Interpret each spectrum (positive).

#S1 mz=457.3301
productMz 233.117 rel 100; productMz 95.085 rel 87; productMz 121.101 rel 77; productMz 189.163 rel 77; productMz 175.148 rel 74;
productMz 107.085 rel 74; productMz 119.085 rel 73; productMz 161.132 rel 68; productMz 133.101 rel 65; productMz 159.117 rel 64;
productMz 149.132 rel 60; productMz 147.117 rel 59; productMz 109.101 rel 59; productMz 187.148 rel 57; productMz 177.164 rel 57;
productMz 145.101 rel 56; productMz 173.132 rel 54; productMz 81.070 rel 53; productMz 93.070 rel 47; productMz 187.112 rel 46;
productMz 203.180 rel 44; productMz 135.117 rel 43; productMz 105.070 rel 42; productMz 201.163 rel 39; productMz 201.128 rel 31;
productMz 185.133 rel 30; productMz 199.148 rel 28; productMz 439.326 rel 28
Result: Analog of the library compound (CC(C(O)C=CC(C)(C)O)C1CCC2(C)C3C(=O)C=C4C(CCC(O)C4(C)C)C3(C)CCC12C); mass difference -16.0313, -CH4. (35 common, 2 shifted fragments) Formula C29H44O4, [M+H]+. The formula is firmer than the structure. Retention 4.7 min.
Fragment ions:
81.070 = C6H9+
93.070 = C7H9+
95.085 = C7H11+
105.070 = C8H9+
107.085 = C8H11+
109.101 = C8H13+
119.085 = C9H11+
121.101 = C9H13+
133.101 = C10H13+
135.117 = C10H15+
145.101 = C11H13+
147.117 = C11H15+
149.132 = C11H17+
159.117 = C12H15+
161.132 = C12H17+
173.132 = C13H17+
175.148 = C13H19+
185.133 = C14H17+
187.112 = C13H15O+
187.148 = C14H19+
189.163 = C14H21+
199.148 = C15H19+
201.128 = C14H17O+
201.163 = C15H21+

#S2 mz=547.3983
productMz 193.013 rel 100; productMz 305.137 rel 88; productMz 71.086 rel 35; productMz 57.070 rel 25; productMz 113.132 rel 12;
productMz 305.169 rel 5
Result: Composition C33H55O6+; not identified further. Likely class: Benzene and substituted derivatives. Estimated probability 1.00. Retention 10.2 min.
Fragment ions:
57.070 = C4H9+
71.086 = C5H11+
113.132 = C8H17+
193.013 = C9H5O5+
305.137 = C17H21O5+

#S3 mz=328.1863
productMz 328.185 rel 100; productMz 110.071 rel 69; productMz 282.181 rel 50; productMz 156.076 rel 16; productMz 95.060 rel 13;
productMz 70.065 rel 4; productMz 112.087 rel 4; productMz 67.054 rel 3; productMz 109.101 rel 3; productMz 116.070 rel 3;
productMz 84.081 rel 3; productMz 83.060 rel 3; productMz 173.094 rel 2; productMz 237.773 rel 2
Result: Level 3: related to the [M+H]+ ion of a known compound, CCCCCCCCC(=O)NC(Cc1c[nH]cn1)C(=O)O, with +O2 (+31.9898 Da). (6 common, 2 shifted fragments) Formula C15H25N3O5, [M+H]+. Suggests two more oxygens. The scaffold is a hypothesis. Retention 1.2 min.
Fragment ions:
70.065 = C4H8N+
83.060 = C4H7N2+
84.081 = C5H10N+
95.060 = C5H7N2+
110.071 = C5H8N3+
112.087 = C5H10N3+
116.070 = C5H10NO2+
156.076 = C6H10N3O2+
282.181 = C14H24N3O3+
328.185 = precursor

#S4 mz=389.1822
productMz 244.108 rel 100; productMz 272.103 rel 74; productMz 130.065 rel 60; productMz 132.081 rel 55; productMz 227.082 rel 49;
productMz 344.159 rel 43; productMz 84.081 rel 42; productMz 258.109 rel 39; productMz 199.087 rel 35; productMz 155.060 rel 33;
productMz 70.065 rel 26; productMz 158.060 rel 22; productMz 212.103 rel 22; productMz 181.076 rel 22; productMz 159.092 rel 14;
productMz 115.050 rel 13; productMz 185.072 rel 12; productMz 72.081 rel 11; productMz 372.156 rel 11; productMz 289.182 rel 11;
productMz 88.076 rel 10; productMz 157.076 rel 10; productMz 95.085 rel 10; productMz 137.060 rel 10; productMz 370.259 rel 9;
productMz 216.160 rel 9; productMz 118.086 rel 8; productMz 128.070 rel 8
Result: C19H25N4O5+; most likely C19H24N4O5 as [M+H]+. No structure assigned. Likely class: Carboxylic acids and derivatives. Estimated probability 0.91. Retention 3.1 min.
Structure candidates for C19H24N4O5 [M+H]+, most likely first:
CC(C)C(NC(=O)C(Cc1c[nH]c2ccccc12)NC(=O)CNC=O)C(=O)O (in silico): 0.08
CC(C)C(NC(=O)C(Cc1c[nH]c2ccccc12)NC(=O)CC(N)=O)C(=O)O (in silico): 0.03
other: 0.89
Fragment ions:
70.065 = C4H8N+
72.081 = C4H10N+
84.081 = C5H10N+
88.076 = C4H10NO+
95.085 = C7H11+
115.050 = C4H7N2O2+
118.086 = C5H12NO2+
128.070 = C6H10NO2+
130.065 = C9H8N+
132.081 = C9H10N+
137.060 = C8H9O2+
155.060 = C10H7N2+
157.076 = C10H9N2+
158.060 = C10H8NO+
159.092 = C10H11N2+
181.076 = C12H9N2+
185.072 = C11H9N2O+
199.087 = C12H11N2O+
212.103 = C9H14N3O3+
227.082 = C13H11N2O2+
244.108 = C13H14N3O2+
258.109 = C10H16N3O5+
272.103 = C14H14N3O3+
344.159 = C18H22N3O4+
372.156 = C19H22N3O5+

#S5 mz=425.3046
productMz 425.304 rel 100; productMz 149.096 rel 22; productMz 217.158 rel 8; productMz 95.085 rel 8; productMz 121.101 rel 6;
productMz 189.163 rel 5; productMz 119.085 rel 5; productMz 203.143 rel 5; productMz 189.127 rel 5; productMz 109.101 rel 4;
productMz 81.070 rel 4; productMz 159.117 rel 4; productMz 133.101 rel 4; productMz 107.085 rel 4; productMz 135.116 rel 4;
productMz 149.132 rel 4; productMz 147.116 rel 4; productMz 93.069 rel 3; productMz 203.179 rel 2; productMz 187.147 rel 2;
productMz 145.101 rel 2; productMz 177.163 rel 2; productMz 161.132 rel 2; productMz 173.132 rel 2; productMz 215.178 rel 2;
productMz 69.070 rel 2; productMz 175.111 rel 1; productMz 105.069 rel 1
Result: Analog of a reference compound (COC(=O)C1(C)CCC2(C)CCC3(C)C(=C2C1)CC(=O)C1C2(C)CCC(=O)C(C)(C)C2CCC13C); mass difference -58.0419, -C3H6O. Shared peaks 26, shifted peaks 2. Formula C28H40O3, [M+H]+. The scaffold is a hypothesis. Retention 6.9 min.
Fragment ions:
69.070 = C5H9+
81.070 = C6H9+
93.069 = C7H9+
95.085 = C7H11+
105.069 = C8H9+
107.085 = C8H11+
109.101 = C8H13+
119.085 = C9H11+
121.101 = C9H13+
133.101 = C10H13+
135.116 = C10H15+
145.101 = C11H13+
147.116 = C11H15+
149.096 = C10H13O+
149.132 = C11H17+
159.117 = C12H15+
161.132 = C12H17+
173.132 = C13H17+
175.111 = C12H15O+
187.147 = C14H19+
189.163 = C14H21+
217.158 = C15H21O+
425.304 = precursor

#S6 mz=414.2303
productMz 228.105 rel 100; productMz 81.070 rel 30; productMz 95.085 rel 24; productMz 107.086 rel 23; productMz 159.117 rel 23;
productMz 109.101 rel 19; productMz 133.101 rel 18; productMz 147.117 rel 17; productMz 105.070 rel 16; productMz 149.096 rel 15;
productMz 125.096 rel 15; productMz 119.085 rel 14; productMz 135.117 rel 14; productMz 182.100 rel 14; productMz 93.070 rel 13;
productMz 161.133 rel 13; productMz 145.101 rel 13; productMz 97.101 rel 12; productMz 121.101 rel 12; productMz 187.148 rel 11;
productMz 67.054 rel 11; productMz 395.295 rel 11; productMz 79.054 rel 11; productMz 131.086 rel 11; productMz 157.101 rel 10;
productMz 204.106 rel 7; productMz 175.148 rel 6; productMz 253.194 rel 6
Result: Ion C21H36NO5S+; neutral C21H35NO5S, RDBE 5; structure open. Retention 4.6 min.
Fragment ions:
67.054 = C5H7+
79.054 = C6H7+
81.070 = C6H9+
93.070 = C7H9+
95.085 = C7H11+
97.101 = C7H13+
105.070 = C8H9+
107.086 = C8H11+
109.101 = C8H13+
119.085 = C9H11+
121.101 = C9H13+
125.096 = C8H13O+
131.086 = C10H11+
133.101 = C10H13+
135.117 = C10H15+
145.101 = C11H13+
147.117 = C11H15+
149.096 = C10H13O+
157.101 = C12H13+
159.117 = C12H15+
161.133 = C12H17+
175.148 = C13H19+
182.100 = C10H16NS+
187.148 = C14H19+
204.106 = C9H18NO2S+
228.105 = C11H18NO2S+
253.194 = C19H25+

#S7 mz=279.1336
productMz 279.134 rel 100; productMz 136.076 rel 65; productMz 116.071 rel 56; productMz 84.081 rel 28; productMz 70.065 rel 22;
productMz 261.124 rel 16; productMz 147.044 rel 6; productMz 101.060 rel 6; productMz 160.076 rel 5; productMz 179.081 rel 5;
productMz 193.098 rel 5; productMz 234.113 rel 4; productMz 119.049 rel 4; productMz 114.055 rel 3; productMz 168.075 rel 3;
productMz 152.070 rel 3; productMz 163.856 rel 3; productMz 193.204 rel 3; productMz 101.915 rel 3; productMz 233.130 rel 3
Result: C14H19N2O4+; most likely C14H18N2O4 as [M+H]+. No structure assigned. Likely class: Carboxylic acids and derivatives. Estimated probability 0.94. Retention 0.6 min.
Structure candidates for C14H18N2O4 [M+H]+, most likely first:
tyrosyl-proline, NC(Cc1ccc(O)cc1)C(=O)N1CCCC1C(=O)O: 0.30
other: 0.70
Fragment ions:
70.065 = C4H8N+
84.081 = C5H10N+
101.060 = C5H9O2+
114.055 = C5H8NO2+
116.071 = C5H10NO2+
119.049 = C8H7O+
136.076 = C8H10NO+
147.044 = C9H7O2+
152.070 = C8H10NO2+
160.076 = C10H10NO+
179.081 = C9H11N2O2+
234.113 = C13H16NO3+
261.124 = C14H17N2O3+
279.134 = precursor

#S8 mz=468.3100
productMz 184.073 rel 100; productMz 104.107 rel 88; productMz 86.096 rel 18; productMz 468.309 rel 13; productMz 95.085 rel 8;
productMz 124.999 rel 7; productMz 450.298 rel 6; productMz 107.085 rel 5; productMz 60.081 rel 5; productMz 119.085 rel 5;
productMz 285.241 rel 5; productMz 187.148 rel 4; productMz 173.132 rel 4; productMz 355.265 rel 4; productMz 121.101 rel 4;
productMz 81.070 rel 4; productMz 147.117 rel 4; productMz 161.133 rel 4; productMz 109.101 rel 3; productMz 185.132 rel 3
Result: Composition C22H47NO7P+; not identified further. Likely class: Glycerophospholipids. Estimated probability 1.00. Retention 5.6 min.
Fragment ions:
60.081 = C3H10N+
86.096 = C5H12N+
95.085 = C7H11+
104.107 = C5H14NO+
107.085 = C8H11+
119.085 = C9H11+
121.101 = C9H13+
124.999 = C2H6O4P+
173.132 = C13H17+
184.073 = C5H15NO4P+
187.148 = C14H19+
285.241 = C17H33O3+
450.298 = C22H45NO6P+
468.309 = precursor

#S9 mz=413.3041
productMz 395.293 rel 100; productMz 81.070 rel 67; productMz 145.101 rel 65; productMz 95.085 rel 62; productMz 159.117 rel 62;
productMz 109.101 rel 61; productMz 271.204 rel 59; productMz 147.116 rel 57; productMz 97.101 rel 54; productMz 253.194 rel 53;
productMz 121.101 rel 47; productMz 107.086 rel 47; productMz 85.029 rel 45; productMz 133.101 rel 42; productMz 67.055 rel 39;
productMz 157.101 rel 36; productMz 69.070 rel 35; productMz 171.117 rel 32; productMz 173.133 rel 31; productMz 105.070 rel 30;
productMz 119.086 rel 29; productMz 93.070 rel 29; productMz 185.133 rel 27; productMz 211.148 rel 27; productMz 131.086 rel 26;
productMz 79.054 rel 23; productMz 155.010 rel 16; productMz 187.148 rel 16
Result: Level 3: related to the [M+H]+ ion of Dehydroeburicoic acid, C=C(CCC(C(=O)O)C1CCC2(C)C3=CCC4C(C)(CCC(O)C4(C)C)C3=CCC12C)C(C)C, with -C4H8 (-56.0626 Da). 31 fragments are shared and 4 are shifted. Ion C27H41O3+, neutral C27H40O3. The formula is firmer than the structure. Retention 5.3 min.
Fragment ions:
67.055 = C5H7+
69.070 = C5H9+
79.054 = C6H7+
81.070 = C6H9+
93.070 = C7H9+
95.085 = C7H11+
97.101 = C7H13+
105.070 = C8H9+
107.086 = C8H11+
109.101 = C8H13+
119.086 = C9H11+
121.101 = C9H13+
131.086 = C10H11+
133.101 = C10H13+
145.101 = C11H13+
147.116 = C11H15+
157.101 = C12H13+
159.117 = C12H15+
171.117 = C13H15+
173.133 = C13H17+
185.133 = C14H17+
187.148 = C14H19+
211.148 = C16H19+
253.194 = C19H25+

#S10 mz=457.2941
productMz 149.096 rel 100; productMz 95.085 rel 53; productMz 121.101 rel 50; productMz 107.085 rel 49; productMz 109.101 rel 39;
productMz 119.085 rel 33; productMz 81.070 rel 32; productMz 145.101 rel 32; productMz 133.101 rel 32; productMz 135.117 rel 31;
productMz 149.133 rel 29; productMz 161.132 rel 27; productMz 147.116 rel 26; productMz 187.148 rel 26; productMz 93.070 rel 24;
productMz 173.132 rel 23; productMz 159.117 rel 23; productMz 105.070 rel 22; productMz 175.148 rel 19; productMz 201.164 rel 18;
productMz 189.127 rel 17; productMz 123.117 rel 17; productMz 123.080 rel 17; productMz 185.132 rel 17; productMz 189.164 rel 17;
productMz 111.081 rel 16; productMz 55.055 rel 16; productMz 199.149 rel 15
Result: Composition C28H41O5+; not identified further. Estimated probability 0.96. Retention 5.5 min.
Fragment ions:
55.055 = C4H7+
81.070 = C6H9+
93.070 = C7H9+
95.085 = C7H11+
105.070 = C8H9+
107.085 = C8H11+
109.101 = C8H13+
111.081 = C7H11O+
119.085 = C9H11+
121.101 = C9H13+
123.080 = C8H11O+
123.117 = C9H15+
133.101 = C10H13+
135.117 = C10H15+
145.101 = C11H13+
147.116 = C11H15+
149.096 = C10H13O+
149.133 = C11H17+
159.117 = C12H15+
161.132 = C12H17+
173.132 = C13H17+
175.148 = C13H19+
185.132 = C14H17+
187.148 = C14H19+
189.127 = C13H17O+
189.164 = C14H21+
199.149 = C15H19+
201.164 = C15H21+

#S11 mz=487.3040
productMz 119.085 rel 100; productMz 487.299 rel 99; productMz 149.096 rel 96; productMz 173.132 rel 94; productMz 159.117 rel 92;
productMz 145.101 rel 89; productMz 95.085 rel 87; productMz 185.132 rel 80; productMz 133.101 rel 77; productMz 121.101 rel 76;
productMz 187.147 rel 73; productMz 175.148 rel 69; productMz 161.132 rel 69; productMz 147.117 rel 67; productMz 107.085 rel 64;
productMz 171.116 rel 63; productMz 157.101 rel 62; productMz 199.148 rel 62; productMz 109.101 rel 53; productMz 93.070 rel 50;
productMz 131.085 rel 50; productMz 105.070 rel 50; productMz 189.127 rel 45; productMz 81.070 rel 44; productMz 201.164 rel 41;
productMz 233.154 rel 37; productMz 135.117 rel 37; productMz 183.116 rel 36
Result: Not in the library, but it fragments like ilexgeninA (CC1CCC2(C(=O)O)CCC3(C)C(=CCC4C5(C)CCC(O)C(C)(C(=O)O)C5CCC43C)C2C1(C)O) offset by -16.0313 = -CH4. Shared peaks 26, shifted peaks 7. Ion C29H43O6+, neutral C29H42O6. The formula is firmer than the structure. Retention 4.5 min.
Fragment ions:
81.070 = C6H9+
93.070 = C7H9+
95.085 = C7H11+
105.070 = C8H9+
107.085 = C8H11+
109.101 = C8H13+
119.085 = C9H11+
121.101 = C9H13+
131.085 = C10H11+
133.101 = C10H13+
135.117 = C10H15+
145.101 = C11H13+
147.117 = C11H15+
157.101 = C12H13+
159.117 = C12H15+
161.132 = C12H17+
171.116 = C13H15+
173.132 = C13H17+
175.148 = C13H19+
183.116 = C14H15+
185.132 = C14H17+
187.147 = C14H19+
199.148 = C15H19+
201.164 = C15H21+

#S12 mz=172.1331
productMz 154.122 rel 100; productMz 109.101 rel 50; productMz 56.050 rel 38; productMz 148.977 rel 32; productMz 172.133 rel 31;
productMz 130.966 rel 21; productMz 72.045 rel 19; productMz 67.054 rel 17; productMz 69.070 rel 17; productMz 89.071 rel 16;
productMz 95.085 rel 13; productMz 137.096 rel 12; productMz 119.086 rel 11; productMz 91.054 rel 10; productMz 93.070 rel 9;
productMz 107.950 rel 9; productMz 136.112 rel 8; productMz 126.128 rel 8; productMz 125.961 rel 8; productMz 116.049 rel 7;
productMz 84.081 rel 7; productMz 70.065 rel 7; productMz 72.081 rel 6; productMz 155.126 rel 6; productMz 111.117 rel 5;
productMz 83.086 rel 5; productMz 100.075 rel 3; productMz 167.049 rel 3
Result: Composition C9H18NO2+; not identified further. Estimated probability 1.00. Retention 1.1 min.
Fragment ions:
56.050 = C3H6N+
67.054 = C5H7+
69.070 = C5H9+
70.065 = C4H8N+
72.045 = C3H6NO+
72.081 = C4H10N+
83.086 = C6H11+
84.081 = C5H10N+
91.054 = C7H7+
93.070 = C7H9+
95.085 = C7H11+
109.101 = C8H13+
111.117 = C8H15+
119.086 = C9H11+
126.128 = C8H16N+
136.112 = C9H14N+
137.096 = C9H13O+
154.122 = C9H16NO+
172.133 = precursor

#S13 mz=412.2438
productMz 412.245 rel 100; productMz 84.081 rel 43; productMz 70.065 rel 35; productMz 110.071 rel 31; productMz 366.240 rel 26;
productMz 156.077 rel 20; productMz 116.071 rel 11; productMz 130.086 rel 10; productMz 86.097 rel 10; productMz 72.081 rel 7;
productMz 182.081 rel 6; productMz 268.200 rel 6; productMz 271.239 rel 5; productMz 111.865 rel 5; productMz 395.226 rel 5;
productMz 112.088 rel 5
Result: Ion formula probably C20H34N3O6+. Another ion of the same compound would help confirm this. Estimated probability 0.75. Retention 2.4 min.
Fragment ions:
70.065 = C4H8N+
72.081 = C4H10N+
84.081 = C5H10N+
86.097 = C5H12N+
110.071 = C5H8N3+
112.088 = C5H10N3+
116.071 = C5H10NO2+
130.086 = C6H12NO2+
156.077 = C6H10N3O2+
182.081 = C9H12NO3+
366.240 = C19H32N3O4+
412.245 = precursor

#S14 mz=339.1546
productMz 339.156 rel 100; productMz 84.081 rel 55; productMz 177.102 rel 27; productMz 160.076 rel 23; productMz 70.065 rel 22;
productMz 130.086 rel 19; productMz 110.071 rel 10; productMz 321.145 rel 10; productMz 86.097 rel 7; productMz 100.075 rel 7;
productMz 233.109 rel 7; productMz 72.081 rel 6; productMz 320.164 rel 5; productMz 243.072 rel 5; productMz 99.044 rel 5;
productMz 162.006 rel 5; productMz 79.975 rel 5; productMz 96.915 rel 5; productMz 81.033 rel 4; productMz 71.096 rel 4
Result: C16H23N2O6+; most likely C16H22N2O6 as [M+H]+. No structure assigned. Estimated probability 0.79. Retention 0.6 min.
Fragment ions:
70.065 = C4H8N+
72.081 = C4H10N+
81.033 = C5H5O+
84.081 = C5H10N+
86.097 = C5H12N+
99.044 = C5H7O2+
100.075 = C5H10NO+
130.086 = C6H12NO2+
160.076 = C10H10NO+
177.102 = C10H13N2O+
321.145 = C16H21N2O5+
339.156 = precursor

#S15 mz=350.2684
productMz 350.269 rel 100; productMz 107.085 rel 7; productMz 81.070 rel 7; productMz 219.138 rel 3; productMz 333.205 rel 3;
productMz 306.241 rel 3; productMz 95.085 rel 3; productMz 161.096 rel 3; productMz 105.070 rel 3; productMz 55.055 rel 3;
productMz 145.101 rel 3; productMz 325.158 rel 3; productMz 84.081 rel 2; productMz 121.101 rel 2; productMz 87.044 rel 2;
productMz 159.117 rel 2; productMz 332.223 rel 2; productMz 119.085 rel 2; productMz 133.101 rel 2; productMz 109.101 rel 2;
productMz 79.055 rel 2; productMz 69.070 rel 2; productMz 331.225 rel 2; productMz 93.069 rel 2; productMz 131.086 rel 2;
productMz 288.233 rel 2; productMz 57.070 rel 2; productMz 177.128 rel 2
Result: Composition C21H36NO3+; not identified further. Estimated probability 1.00. Retention 4.5 min.
Fragment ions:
55.055 = C4H7+
57.070 = C4H9+
69.070 = C5H9+
79.055 = C6H7+
81.070 = C6H9+
87.044 = C4H7O2+
93.069 = C7H9+
95.085 = C7H11+
105.070 = C8H9+
107.085 = C8H11+
109.101 = C8H13+
119.085 = C9H11+
121.101 = C9H13+
131.086 = C10H11+
133.101 = C10H13+
145.101 = C11H13+
159.117 = C12H15+
161.096 = C11H13O+
177.128 = C12H17O+
219.138 = C14H19O2+
288.233 = C19H30NO+
350.269 = precursor

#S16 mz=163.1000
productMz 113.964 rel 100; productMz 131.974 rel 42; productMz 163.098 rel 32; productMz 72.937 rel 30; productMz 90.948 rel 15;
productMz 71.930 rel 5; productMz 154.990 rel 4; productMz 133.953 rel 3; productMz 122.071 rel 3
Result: No annotation. Retention 9.2 min.

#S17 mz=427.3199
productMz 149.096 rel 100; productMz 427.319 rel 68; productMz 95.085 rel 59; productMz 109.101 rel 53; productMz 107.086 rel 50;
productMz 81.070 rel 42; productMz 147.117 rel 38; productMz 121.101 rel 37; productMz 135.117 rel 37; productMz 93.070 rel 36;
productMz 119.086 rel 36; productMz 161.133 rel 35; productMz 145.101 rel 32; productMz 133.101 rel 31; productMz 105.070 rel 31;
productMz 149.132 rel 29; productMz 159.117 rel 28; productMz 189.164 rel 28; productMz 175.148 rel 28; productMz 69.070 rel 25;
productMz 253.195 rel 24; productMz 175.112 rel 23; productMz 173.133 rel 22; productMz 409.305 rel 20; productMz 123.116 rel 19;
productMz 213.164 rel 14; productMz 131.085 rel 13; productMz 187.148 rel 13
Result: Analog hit: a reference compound | COC(=O)C1(C)CCC2(C)CCC3(C)C(=C2C1)CC(=O)C1C2(C)CCC(O)C(C)(C)C2CCC13C | [M+H]+ | delta -58.0419 | -C3H6O. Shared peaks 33, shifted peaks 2. Likely C28H42O3, observed as [M+H]+. The link is tentative. Retention 5.2 min.
Fragment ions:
69.070 = C5H9+
81.070 = C6H9+
93.070 = C7H9+
95.085 = C7H11+
105.070 = C8H9+
107.086 = C8H11+
109.101 = C8H13+
119.086 = C9H11+
121.101 = C9H13+
123.116 = C9H15+
131.085 = C10H11+
133.101 = C10H13+
135.117 = C10H15+
145.101 = C11H13+
147.117 = C11H15+
149.096 = C10H13O+
149.132 = C11H17+
159.117 = C12H15+
161.133 = C12H17+
175.112 = C12H15O+
175.148 = C13H19+
187.148 = C14H19+
189.164 = C14H21+
213.164 = C16H21+
253.195 = C19H25+
427.319 = precursor

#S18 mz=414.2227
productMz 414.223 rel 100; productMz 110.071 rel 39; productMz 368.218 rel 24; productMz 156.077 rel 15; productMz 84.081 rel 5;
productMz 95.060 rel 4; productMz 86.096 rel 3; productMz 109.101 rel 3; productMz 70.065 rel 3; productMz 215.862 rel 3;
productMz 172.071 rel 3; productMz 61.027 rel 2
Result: C19H32N3O7+; most likely C19H31N3O7 as [M+H]+. No structure assigned. Likely class: Carboxylic acids and derivatives. Estimated probability 0.82. Retention 2.0 min.
Fragment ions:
70.065 = C4H8N+
84.081 = C5H10N+
86.096 = C5H12N+
95.060 = C5H7N2+
109.101 = C8H13+
110.071 = C5H8N3+
156.077 = C6H10N3O2+
172.071 = C6H10N3O3+
368.218 = C18H30N3O5+
414.223 = precursor

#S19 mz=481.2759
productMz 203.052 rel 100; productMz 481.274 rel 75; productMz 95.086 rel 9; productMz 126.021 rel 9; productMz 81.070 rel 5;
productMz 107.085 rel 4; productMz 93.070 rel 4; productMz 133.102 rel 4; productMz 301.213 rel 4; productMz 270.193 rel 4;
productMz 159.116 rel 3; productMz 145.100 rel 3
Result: C24H42NaO8+; most likely C24H42O8 as [M+Na]+. No structure assigned. Estimated probability 0.90. Retention 5.2 min.
Fragment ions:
81.070 = C6H9+
95.086 = C7H11+
107.085 = C8H11+
203.052 = C6H12NaO6+
481.274 = precursor

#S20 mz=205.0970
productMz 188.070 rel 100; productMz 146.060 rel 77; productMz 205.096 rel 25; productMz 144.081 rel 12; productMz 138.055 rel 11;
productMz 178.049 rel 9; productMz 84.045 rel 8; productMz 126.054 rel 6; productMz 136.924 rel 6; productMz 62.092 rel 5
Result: Composition C11H13N2O2+; not identified further. Likely class: Indoles and derivatives. Estimated probability 1.00. Retention 0.9 min.
Fragment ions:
84.045 = C4H6NO+
126.054 = C6H8NO2+
138.055 = C7H8NO2+
144.081 = C10H10N+
146.060 = C9H8NO+
188.070 = C11H10NO2+
205.096 = precursor

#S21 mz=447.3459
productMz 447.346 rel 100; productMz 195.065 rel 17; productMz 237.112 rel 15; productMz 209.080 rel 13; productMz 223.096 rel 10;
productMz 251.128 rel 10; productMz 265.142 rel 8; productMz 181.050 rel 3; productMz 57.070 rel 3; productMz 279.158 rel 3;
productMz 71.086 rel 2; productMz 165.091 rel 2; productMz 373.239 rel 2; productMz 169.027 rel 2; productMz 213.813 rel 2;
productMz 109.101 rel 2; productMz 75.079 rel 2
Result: Composition C28H47O4+; not identified further. Estimated probability 0.93. Retention 7.8 min.
Fragment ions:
57.070 = C4H9+
71.086 = C5H11+
109.101 = C8H13+
165.091 = C10H13O2+
181.050 = C9H9O4+
195.065 = C10H11O4+
209.080 = C11H13O4+
223.096 = C12H15O4+
237.112 = C13H17O4+
251.128 = C14H19O4+
265.142 = C15H21O4+
279.158 = C16H23O4+
447.346 = precursor

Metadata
Sample origin: Mus musculus
Acquired on: Q Exactive
Preparation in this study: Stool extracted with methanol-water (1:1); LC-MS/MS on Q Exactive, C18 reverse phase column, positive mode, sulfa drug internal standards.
Sample: extract: methanol-water (1:1); sleep: ad libitum; strain: C57BL/6N; method: C18 reverse phase, positive mode, Q Exactive; latitude and longitude as deposited: 42.06 N, 87.67 W; treatment: BBS (control); time: pre sleep deprivation; material: stool
Data set: ONR Primary - Stool
Tags: sleep, GNPS, ONR, Stool, Metabolomics
Repository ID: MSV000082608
